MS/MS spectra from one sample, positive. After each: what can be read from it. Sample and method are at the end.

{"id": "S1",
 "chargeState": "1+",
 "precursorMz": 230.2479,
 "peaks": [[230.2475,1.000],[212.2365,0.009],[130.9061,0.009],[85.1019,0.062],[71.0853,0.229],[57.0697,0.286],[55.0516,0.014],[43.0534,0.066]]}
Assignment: Ion formula C14H32NO+; adduct and structure open. (p = 1.00). tR 5.1 min.
Peak formulas, by exact mass: 43.0534: C3H7+ | 57.0697: C4H9+ | 71.0853: C5H11+ | 85.1019: C6H13+ | 230.2475: C14H32NO+ precursor

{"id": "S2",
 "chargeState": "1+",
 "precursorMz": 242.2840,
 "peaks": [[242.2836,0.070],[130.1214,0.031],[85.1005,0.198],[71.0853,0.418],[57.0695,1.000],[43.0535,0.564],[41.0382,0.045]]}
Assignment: Ion formula C16H36N+; adduct and structure open. Likely class: Organonitrogen compounds. (p = 1.00). tR 5.6 min.
Peak formulas, by exact mass: 41.0382: C3H5+ | 43.0535: C3H7+ | 57.0695: C4H9+ | 71.0853: C5H11+ | 85.1005: C6H13+ | 242.2836: C16H36N+ precursor

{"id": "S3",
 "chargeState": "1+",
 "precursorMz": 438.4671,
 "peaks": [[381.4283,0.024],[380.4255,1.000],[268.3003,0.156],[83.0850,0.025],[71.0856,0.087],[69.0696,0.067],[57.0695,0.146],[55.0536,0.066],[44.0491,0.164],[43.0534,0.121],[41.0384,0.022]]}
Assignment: Ion formula C29H60NO+; adduct and structure open. (p = 0.99). tR 6.4 min.
Peak formulas, by exact mass: 43.0534: C3H7+ | 44.0491: C2H6N+ | 55.0536: C4H7+ | 57.0695: C4H9+ | 69.0696: C5H9+ | 71.0856: C5H11+ | 268.3003: C18H38N+ | 380.4255: C26H54N+ (C3H6O lost)

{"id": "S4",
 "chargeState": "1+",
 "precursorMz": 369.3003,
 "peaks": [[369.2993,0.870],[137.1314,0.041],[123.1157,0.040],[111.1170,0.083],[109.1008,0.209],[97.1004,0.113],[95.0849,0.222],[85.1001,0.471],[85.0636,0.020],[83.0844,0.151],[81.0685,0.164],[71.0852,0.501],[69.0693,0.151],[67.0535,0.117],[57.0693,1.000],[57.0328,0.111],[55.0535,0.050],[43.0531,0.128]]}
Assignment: Ion formula C22H41O4+; adduct and structure open. (p = 0.96). tR 6.7 min.
Peak formulas, by exact mass: 43.0531: C3H7+ | 55.0535: C4H7+ | 57.0328: C3H5O+ | 57.0693: C4H9+ | 67.0535: C5H7+ | 69.0693: C5H9+ | 71.0852: C5H11+ | 83.0844: C6H11+ | 85.1001: C6H13+ | 95.0849: C7H11+ | 97.1004: C7H13+ | 109.1008: C8H13+ | 111.1170: C8H15+ | 123.1157: C9H15+ | 137.1314: C10H17+ | 369.2993: C22H41O4+ precursor
Possible structures for C22H40O4 [M+H]+ (probability): 0.10 [(3S)-2-oxooxolan-3-yl] octadecanoate, CCCCCCCCCCCCCCCCCC(=O)OC1CCOC1=O | 0.90 not listed

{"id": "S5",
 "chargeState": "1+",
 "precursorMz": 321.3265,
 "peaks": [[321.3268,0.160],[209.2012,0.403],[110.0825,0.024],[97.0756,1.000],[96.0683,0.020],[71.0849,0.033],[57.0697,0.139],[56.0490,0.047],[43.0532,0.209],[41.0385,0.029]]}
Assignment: Likely formula C21H41N2 ([M]+, ion C21H41N2+). Likely class: Azoles. (p = 0.92). tR 6.1 min.
Peak formulas, by exact mass: 43.0532: C3H7+ | 56.0490: C3H6N+ | 57.0697: C4H9+ | 97.0756: C5H9N2+ | 209.2012: C13H25N2+ | 321.3268: C21H41N2+ precursor
Possible structures for C21H41N2 [M]+ (probability): 0.17 2-ethyl-1,3-dioctylimidazol-1-ium, CCCCCCCCn1cc[n+](CCCCCCCC)c1CC | 0.83 not listed

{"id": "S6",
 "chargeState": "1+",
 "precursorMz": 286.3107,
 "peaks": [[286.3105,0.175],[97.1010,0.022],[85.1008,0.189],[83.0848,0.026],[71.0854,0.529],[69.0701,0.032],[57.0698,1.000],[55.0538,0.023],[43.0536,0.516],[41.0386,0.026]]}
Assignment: Ion formula C18H40NO+; adduct and structure open. (p = 1.00). tR 4.6 min.
Peak formulas, by exact mass: 43.0536: C3H7+ | 57.0698: C4H9+ | 71.0854: C5H11+ | 85.1008: C6H13+ | 286.3105: C18H40NO+ precursor

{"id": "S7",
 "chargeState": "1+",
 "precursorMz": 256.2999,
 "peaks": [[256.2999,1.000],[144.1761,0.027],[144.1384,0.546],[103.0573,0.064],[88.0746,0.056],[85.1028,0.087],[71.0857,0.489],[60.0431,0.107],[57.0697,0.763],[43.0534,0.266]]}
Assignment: Ion formula C17H38N+; adduct and structure open. Likely class: Organonitrogen compounds. (p = 1.00). tR 5.8 min.
Peak formulas, by exact mass: 43.0534: C3H7+ | 57.0697: C4H9+ | 71.0857: C5H11+ | 256.2999: C17H38N+ precursor

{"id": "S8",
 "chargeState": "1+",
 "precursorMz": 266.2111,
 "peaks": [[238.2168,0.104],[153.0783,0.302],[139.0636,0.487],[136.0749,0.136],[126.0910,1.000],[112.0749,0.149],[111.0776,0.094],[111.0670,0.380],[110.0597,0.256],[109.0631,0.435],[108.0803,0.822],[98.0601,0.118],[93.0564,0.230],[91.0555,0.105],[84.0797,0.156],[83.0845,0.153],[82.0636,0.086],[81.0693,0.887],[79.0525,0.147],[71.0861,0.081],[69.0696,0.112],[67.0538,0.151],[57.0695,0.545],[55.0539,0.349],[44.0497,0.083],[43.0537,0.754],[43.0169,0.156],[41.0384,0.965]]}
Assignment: Likely formula C16H27NO2 ([M+H]+, ion C16H28NO2+). (p = 0.98). tR 5.2 min.
Peak formulas, by exact mass: 41.0384: C3H5+ | 43.0169: C2H3O+ | 43.0537: C3H7+ | 44.0497: C2H6N+ | 55.0539: C4H7+ | 57.0695: C4H9+ | 67.0538: C5H7+ | 69.0696: C5H9+ | 71.0861: C5H11+ | 81.0693: C6H9+ | 83.0845: C6H11+ | 84.0797: C5H10N+ | 93.0564: C6H7N+• | 98.0601: C5H8NO+ | 108.0803: C7H10N+ | 110.0597: C6H8NO+ | 112.0749: C6H10NO+ | 126.0910: C7H12NO+ | 136.0749: C8H10NO+ | 139.0636: C7H9NO2+• | 153.0783: C8H11NO2+• | 238.2168: C15H28NO+ (CO lost)

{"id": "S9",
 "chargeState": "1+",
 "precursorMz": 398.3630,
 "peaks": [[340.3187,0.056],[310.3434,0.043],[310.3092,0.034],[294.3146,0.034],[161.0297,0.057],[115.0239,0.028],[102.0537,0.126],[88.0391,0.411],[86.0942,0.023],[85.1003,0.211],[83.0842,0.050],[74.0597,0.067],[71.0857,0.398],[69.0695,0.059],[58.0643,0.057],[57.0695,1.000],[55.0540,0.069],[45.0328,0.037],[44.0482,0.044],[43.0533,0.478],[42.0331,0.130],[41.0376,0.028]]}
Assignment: Likely formula C24H47NO3 ([M+H]+, ion C24H48NO3+). Likely class: Carboxylic acids and derivatives. (p = 0.97). tR 6.0 min.
Peak formulas, by exact mass: 42.0331: C2H4N+ | 43.0533: C3H7+ | 55.0540: C4H7+ | 57.0695: C4H9+ | 58.0643: C3H8N+ | 69.0695: C5H9+ | 71.0857: C5H11+ | 74.0597: C3H8NO+ | 85.1003: C6H13+ | 88.0391: C3H6NO2+ | 340.3187: C21H42NO2+ (C3H6O lost)

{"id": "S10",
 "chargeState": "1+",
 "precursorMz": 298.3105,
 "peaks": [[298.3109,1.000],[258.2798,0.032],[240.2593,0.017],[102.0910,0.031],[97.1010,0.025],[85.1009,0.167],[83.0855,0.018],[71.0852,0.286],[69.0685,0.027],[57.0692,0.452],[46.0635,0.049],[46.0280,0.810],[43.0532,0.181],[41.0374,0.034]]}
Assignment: Likely formula C19H39NO ([M+H]+, ion C19H40NO+). (p = 0.98). tR 6.6 min.
Peak formulas, by exact mass: 41.0374: C3H5+ | 43.0532: C3H7+ | 46.0280: CH4NO+ | 57.0692: C4H9+ | 71.0852: C5H11+ | 85.1009: C6H13+ | 298.3109: C19H40NO+ precursor
Possible structures for C19H39NO [M+H]+ (probability): 0.21 N-octadecylformamide, CCCCCCCCCCCCCCCCCCNC=O | 0.79 not listed

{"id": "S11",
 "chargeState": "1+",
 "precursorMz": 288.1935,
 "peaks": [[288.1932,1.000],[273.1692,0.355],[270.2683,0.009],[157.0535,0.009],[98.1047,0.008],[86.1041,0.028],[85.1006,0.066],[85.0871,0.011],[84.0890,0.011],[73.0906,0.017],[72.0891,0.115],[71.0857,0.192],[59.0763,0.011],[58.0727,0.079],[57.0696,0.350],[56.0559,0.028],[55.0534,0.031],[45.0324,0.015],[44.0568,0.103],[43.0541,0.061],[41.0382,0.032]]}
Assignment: Ion formula C16H27NNaO2+; adduct and structure open. Another ion of the same compound would help confirm this. (p = 0.94). tR 5.2 min.
Peak formulas, by exact mass: 41.0382: C3H5+ | 43.0541: C3H7+ | 45.0324: C2H5O+ | 55.0534: C4H7+ | 57.0696: C4H9+ | 71.0857: C5H11+ | 85.1006: C6H13+ | 273.1692: C15H24NNaO2+• | 288.1932: C16H27NNaO2+ precursor

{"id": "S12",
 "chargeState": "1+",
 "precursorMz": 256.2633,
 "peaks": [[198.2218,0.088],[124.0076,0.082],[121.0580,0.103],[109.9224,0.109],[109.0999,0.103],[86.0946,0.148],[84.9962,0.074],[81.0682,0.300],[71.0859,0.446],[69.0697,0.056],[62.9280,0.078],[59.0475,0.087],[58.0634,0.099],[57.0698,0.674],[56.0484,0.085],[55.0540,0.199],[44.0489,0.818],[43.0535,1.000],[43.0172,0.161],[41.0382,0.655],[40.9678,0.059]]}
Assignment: Likely formula C16H33NO ([M+H]+, ion C16H34NO+). (p = 0.93). tR 4.4 min.
Peak formulas, by exact mass: 41.0382: C3H5+ | 43.0172: C2H3O+ | 43.0535: C3H7+ | 44.0489: C2H6N+ | 55.0540: C4H7+ | 56.0484: C3H6N+ | 57.0698: C4H9+ | 69.0697: C5H9+ | 71.0859: C5H11+ | 109.0999: C8H13+ | 198.2218: C13H28N+ (C3H6O lost)

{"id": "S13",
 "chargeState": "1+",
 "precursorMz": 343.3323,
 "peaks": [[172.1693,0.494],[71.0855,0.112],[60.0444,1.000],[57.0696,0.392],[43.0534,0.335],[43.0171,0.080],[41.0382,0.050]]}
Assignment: Ion formula C20H43N2O2+; adduct and structure open. Likely class: Carboxylic acids and derivatives. (p = 1.00). tR 4.3 min.
Peak formulas, by exact mass: 41.0382: C3H5+ | 43.0171: C2H3O+ | 43.0534: C3H7+ | 57.0696: C4H9+ | 60.0444: C2H6NO+ | 71.0855: C5H11+ | 172.1693: C10H22NO+
Possible structures for C10H21NO [2M+H]+ (probability): 0.30 N-octylacetamide, CCCCCCCCNC(C)=O | 0.12 N-(6-methylheptyl)acetamide, CC(=O)NCCCCCC(C)C | 0.06 CCC(C)CCCCNC(C)=O (in silico) | 0.52 not listed

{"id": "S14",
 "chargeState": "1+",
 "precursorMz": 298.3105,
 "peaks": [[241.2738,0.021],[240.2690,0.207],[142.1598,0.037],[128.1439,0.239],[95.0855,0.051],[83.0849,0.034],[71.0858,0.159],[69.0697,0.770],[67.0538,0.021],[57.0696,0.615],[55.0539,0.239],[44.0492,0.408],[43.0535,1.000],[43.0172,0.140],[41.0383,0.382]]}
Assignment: Likely formula C19H39NO ([M+H]+, ion C19H40NO+). (p = 0.94). tR 5.3 min.
Peak formulas, by exact mass: 41.0383: C3H5+ | 43.0172: C2H3O+ | 43.0535: C3H7+ | 44.0492: C2H6N+ | 55.0539: C4H7+ | 57.0696: C4H9+ | 69.0697: C5H9+ | 71.0858: C5H11+ | 95.0855: C7H11+ | 128.1439: C8H18N+ | 240.2690: C16H34N+ (C3H6O lost)

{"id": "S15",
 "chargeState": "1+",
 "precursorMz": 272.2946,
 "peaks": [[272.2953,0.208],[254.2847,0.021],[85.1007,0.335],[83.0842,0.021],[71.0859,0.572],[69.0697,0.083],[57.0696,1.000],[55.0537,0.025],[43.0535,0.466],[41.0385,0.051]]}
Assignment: Ion formula C17H38NO+; adduct and structure open. (p = 1.00). tR 5.9 min.
Peak formulas, by exact mass: 41.0385: C3H5+ | 43.0535: C3H7+ | 57.0696: C4H9+ | 69.0697: C5H9+ | 71.0859: C5H11+ | 85.1007: C6H13+ | 272.2953: C17H38NO+ precursor

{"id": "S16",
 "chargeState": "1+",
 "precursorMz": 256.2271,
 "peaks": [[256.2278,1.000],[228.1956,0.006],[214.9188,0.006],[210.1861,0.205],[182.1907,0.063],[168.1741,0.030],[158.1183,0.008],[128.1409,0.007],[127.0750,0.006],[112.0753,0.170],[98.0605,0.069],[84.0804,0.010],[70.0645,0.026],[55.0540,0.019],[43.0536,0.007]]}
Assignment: Likely formula C15H29NO2 ([M+H]+, ion C15H30NO2+). (p = 0.99). tR 4.1 min.
Peak formulas, by exact mass: 55.0540: C4H7+ | 70.0645: C4H8N+ | 84.0804: C5H10N+ | 98.0605: C5H8NO+ | 112.0753: C6H10NO+ | 168.1741: C11H22N+ (C4H8O2 lost) | 182.1907: C12H24N+ (C3H6O2 lost) | 210.1861: C13H24NO+ (C2H6O lost) | 256.2278: C15H30NO2+ precursor
Possible structures for C15H29NO2 [M+H]+ (probability): 0.07 CCCCCCCCNC(=CC(=O)OCC)CC (in silico) | 0.03 CCCCCCCCNC(C)=C(C)C(=O)OCC (in silico) | 0.90 not listed

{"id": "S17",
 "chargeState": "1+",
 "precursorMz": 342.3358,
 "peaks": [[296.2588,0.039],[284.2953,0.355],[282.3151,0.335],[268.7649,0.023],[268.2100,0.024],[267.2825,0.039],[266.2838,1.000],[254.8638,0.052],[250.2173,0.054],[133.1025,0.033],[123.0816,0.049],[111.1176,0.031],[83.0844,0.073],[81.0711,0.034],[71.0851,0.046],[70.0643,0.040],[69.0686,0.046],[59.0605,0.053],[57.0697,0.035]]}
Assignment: Likely formula C21H43NO2 ([M+H]+, ion C21H44NO2+). (p = 0.93). tR 4.6 min.
Peak formulas, by exact mass: 71.0851: C5H11+ | 83.0844: C6H11+ | 266.2838: C18H36N+ (C3H8O2 lost) | 282.3151: C19H40N+ (C2H4O2 lost) | 284.2953: C18H38NO+ (C3H6O lost)

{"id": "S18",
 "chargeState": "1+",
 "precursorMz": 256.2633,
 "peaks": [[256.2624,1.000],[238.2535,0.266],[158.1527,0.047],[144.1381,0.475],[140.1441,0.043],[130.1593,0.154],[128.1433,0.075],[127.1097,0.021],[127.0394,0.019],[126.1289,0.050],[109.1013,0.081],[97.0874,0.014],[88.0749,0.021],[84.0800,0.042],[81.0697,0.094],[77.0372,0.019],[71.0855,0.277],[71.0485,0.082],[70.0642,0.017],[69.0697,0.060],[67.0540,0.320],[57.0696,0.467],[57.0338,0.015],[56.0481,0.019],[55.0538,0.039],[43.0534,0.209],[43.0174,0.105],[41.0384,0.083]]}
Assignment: Likely formula C16H33NO ([M+H]+, ion C16H34NO+). (p = 0.95). tR 4.8 min.
Peak formulas, by exact mass: 41.0384: C3H5+ | 43.0174: C2H3O+ | 43.0534: C3H7+ | 55.0538: C4H7+ | 57.0696: C4H9+ | 67.0540: C5H7+ | 69.0697: C5H9+ | 71.0485: C4H7O+ | 71.0855: C5H11+ | 81.0697: C6H9+ | 84.0800: C5H10N+ | 88.0749: C4H10NO+ | 109.1013: C8H13+ | 128.1433: C8H18N+ | 130.1593: C8H20N+ | 140.1441: C9H18N+ | 144.1381: C8H18NO+ | 158.1527: C9H20NO+ (C7H14 lost) | 238.2535: C16H32N+ (H2O lost) | 256.2624: C16H34NO+ precursor

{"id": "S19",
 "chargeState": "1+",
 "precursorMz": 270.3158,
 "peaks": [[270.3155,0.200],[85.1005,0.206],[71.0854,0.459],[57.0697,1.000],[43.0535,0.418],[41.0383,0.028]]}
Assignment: Ion formula C18H40N+; adduct and structure open. Likely class: Organonitrogen compounds. (p = 1.00). tR 6.1 min.
Peak formulas, by exact mass: 43.0535: C3H7+ | 57.0697: C4H9+ | 71.0854: C5H11+ | 85.1005: C6H13+ | 270.3155: C18H40N+ precursor

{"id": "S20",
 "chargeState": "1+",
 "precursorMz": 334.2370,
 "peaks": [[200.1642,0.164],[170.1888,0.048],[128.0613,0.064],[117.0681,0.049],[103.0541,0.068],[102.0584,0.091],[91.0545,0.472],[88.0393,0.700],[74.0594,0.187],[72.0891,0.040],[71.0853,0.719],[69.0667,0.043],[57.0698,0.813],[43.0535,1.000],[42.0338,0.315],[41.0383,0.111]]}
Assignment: Likely formula C20H31NO3 ([M+H]+, ion C20H32NO3+). (p = 0.98). tR 4.2 min.
Peak formulas, by exact mass: 41.0383: C3H5+ | 42.0338: C2H4N+ | 43.0535: C3H7+ | 57.0698: C4H9+ | 71.0853: C5H11+ | 74.0594: C3H8NO+ | 88.0393: C3H6NO2+ | 91.0545: C7H7+ | 103.0541: C8H7+ | 200.1642: C11H22NO2+

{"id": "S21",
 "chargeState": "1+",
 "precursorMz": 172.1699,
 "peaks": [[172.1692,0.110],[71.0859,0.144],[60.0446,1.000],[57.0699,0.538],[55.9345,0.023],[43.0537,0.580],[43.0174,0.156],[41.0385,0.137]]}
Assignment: Likely formula C10H21NO ([M+H]+, ion C10H22NO+). (p = 0.99). tR 4.4 min.
Peak formulas, by exact mass: 41.0385: C3H5+ | 43.0174: C2H3O+ | 43.0537: C3H7+ | 57.0699: C4H9+ | 60.0446: C2H6NO+ | 71.0859: C5H11+ | 172.1692: C10H22NO+ precursor
Possible structures for C10H21NO [M+H]+ (probability): 0.33 N-octylacetamide, CCCCCCCCNC(C)=O | 0.04 N-(6-methylheptyl)acetamide, CC(=O)NCCCCCC(C)C | 0.63 not listed

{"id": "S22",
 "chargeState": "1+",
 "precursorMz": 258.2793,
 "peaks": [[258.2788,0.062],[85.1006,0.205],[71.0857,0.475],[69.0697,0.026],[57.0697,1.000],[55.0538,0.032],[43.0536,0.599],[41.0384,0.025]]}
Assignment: Ion formula C16H36NO+; adduct and structure open. (p = 0.99). tR 4.6 min.
Peak formulas, by exact mass: 43.0536: C3H7+ | 57.0697: C4H9+ | 71.0857: C5H11+ | 85.1006: C6H13+ | 258.2788: C16H36NO+ precursor

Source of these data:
Organism: Phaeobacter piscinae
Acquired on: 6540 Q-TOF LC/MS
Study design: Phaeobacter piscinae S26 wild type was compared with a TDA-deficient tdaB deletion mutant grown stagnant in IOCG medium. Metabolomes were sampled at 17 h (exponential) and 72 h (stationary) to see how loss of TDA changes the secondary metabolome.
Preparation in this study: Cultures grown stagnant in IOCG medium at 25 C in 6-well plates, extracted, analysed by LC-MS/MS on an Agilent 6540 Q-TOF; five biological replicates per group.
Genome: PRJNA266107
Time: 72 h
Genotype: tdaB deletion mutant
Strain: S26
Title: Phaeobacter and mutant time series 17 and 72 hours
